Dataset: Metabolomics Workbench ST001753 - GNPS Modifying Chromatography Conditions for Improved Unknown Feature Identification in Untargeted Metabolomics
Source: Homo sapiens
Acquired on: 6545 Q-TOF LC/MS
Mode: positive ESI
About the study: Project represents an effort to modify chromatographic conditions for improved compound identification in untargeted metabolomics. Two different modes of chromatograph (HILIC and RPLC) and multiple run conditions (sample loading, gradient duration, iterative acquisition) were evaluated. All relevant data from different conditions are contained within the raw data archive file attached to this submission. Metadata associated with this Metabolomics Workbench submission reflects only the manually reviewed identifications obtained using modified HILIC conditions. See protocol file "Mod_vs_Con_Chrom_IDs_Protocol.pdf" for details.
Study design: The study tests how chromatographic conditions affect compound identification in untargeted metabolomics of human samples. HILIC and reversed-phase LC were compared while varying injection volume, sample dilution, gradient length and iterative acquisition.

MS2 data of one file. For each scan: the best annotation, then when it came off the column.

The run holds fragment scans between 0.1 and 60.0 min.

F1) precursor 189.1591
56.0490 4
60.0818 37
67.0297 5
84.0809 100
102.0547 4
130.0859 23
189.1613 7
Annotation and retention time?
Composition C9H21N2O2+; not identified further. tR 27.5 min.
Fragment ions: 189.1613 precursor; 130.0859 C6H12NO2+ loss of C3H9N; 84.0809 C5H10N+; 67.0297 C3H3N2+

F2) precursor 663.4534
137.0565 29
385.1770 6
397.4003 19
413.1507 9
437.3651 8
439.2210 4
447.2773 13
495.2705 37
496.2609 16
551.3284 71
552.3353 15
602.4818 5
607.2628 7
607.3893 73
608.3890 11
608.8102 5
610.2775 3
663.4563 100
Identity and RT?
C42H64O4P+; most likely C42H63O4P as [M+H]+. No structure assigned. Likely class: Organic phosphoric acids and derivatives. tR 55.1 min.
Candidates for C42H63O4P [M+H]+, with the chance of each: Tris(2,4-di-tert-butylphenyl)phosphate, CC(C)(C)c1ccc(OP(=O)(Oc2ccc(C(C)(C)C)cc2C(C)(C)C)Oc2ccc(C(C)(C)C)cc2C(C)(C)C)c(C(C)(C)C)c1, p=45%; other, p=55%
Fragment ions: 663.4563 precursor; 607.3893 C38H56O4P+ loss of C4H8; 552.3353 C34H49O4P+•; 551.3284 C34H48O4P+

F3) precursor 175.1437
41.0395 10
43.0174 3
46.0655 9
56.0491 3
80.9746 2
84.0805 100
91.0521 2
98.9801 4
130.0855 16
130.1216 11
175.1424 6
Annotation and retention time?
C8H19N2O2+; most likely C8H18N2O2 as [M+H]+. No structure assigned. tR 26.7 min.
Candidates for C8H18N2O2 [M+H]+, with the chance of each: N6,N6-Dimethyllysine, CN(C)CCCCC(N)C(=O)O, p=38%; other, p=62%
Fragment ions: 175.1424 precursor; 130.1216 C7H16NO+ loss of CH3NO; 130.0855 C6H12NO2+ loss of C2H7N; 84.0805 C5H10N+ loss of C3H9NO2; 46.0655 C2H8N+; 41.0395 C3H5+

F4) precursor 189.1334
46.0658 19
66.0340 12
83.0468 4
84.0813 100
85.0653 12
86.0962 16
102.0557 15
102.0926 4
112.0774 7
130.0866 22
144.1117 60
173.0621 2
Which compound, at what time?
Composition C7H17N4O2+; not identified further. Likely class: Carboxylic acids and derivatives. tR 28.6 min.
Fragment ions: 130.0866 C6H12NO2+ loss of CH5N3; 102.0557 C4H8NO2+ loss of C3H9N3; 86.0962 C5H12N+; 85.0653 C5H9O+; 84.0813 C5H10N+; 66.0340 C4H4N+; 46.0658 C2H8N+

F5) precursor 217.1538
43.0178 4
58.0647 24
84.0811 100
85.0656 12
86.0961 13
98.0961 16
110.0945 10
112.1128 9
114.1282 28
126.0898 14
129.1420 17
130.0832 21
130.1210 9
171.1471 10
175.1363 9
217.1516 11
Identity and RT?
C10H21N2O3+; most likely C10H20N2O3 as [M+H]+. No structure assigned. tR 18.5 min.
Candidates for C10H20N2O3 [M+H]+, with the chance of each: N2-acetyl,N6,N6-dimethyllysine, CC(=O)NC(CCCCN(C)C)C(=O)O, p=52%; other, p=48%
Fragment ions: 114.1282 C7H16N+; 112.1128 C7H14N+; 98.0961 C6H12N+; 86.0961 C5H12N+; 85.0656 C5H9O+; 84.0811 C5H10N+; 58.0647 C3H8N+

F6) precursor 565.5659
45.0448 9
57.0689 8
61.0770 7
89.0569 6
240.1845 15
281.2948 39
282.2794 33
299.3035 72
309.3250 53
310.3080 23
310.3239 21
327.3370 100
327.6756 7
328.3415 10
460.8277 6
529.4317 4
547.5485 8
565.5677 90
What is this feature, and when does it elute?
C36H73N2O2+; most likely C36H72N2O2 as [M+H]+. No structure assigned. Likely class: Fatty Acyls. tR 52.4 min.
Candidates for C36H72N2O2 [M+H]+, with the chance of each: N-[2-(hexadecanoylamino)ethyl]octadecanamide, CCCCCCCCCCCCCCCCCC(=O)NCCNC(=O)CCCCCCCCCCCCCCC, p=48%; CCCCCCCCCCCCCCCCCC(=O)NC(C)NC(=O)CCCCCCCCCCCCCCC (in silico), p=3%; other, p=49%
Fragment ions: 565.5677 precursor; 327.3370 C20H43N2O+; 310.3080 C20H40NO+; 309.3250 C20H41N2+; 299.3035 C18H39N2O+; 282.2794 C18H36NO+; 281.2948 C18H37N2+; 57.0689 C4H9+

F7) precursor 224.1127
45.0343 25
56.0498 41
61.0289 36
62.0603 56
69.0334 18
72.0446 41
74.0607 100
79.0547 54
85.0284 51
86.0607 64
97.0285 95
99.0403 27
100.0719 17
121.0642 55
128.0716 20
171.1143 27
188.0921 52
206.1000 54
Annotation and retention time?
C8H18NO6+; most likely C8H17NO6 as [M+H]+. No structure assigned. tR 19.6 min.
Candidates for C8H17NO6 [M+H]+, with the chance of each: 2-aminoethyl beta-glucoside, NCCOC1OC(CO)C(O)C(O)C1O, p=9%; 4-(2-aminoethoxy)-6-(hydroxymethyl)oxane-2,3,5-triol, NCCOC1C(O)C(O)OC(CO)C1O, p=5%; 2-(2-hydroxyethylamino)-6-(hydroxymethyl)oxane-3,4,5-triol, OCCNC1OC(CO)C(O)C(O)C1O, p=4%; OCCNCC1(O)OCC(O)C(O)C1O (in silico), p=4%; OCCNCC1(O)OC(CO)C(O)C1O (in silico), p=3%; other, p=75%
Fragment ions: 188.0921 C8H14NO4+ loss of 2 H2O; 97.0285 C5H5O2+; 86.0607 C4H8NO+; 85.0284 C4H5O2+; 79.0547 C6H7+; 74.0607 C3H8NO+; 72.0446 C3H6NO+; 69.0334 C4H5O+; 62.0603 C2H8NO+; 61.0289 C2H5O2+; 56.0498 C3H6N+; 45.0343 C2H5O+

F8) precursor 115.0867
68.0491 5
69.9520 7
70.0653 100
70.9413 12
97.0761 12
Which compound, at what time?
C5H11N2O+; most likely C5H10N2O as [M+H]+. No structure assigned. tR 31.1 min.
Candidates, with the chance of each: 3-aminopiperidin-2-one, NC1CCCNC1=O as [M+H]+, p=23%; Ornithine, NCCCC(N)C(=O)O as [M+H-H2O]+, p=18%; prolinamide, NC(=O)C1CCCN1 as [M+H]+, p=11%; other, p=48%
Fragment ions: 97.0761 C5H9N2+ loss of H2O; 70.0653 C4H8N+ loss of CH3NO; 68.0491 C4H6N+ loss of CH5NO
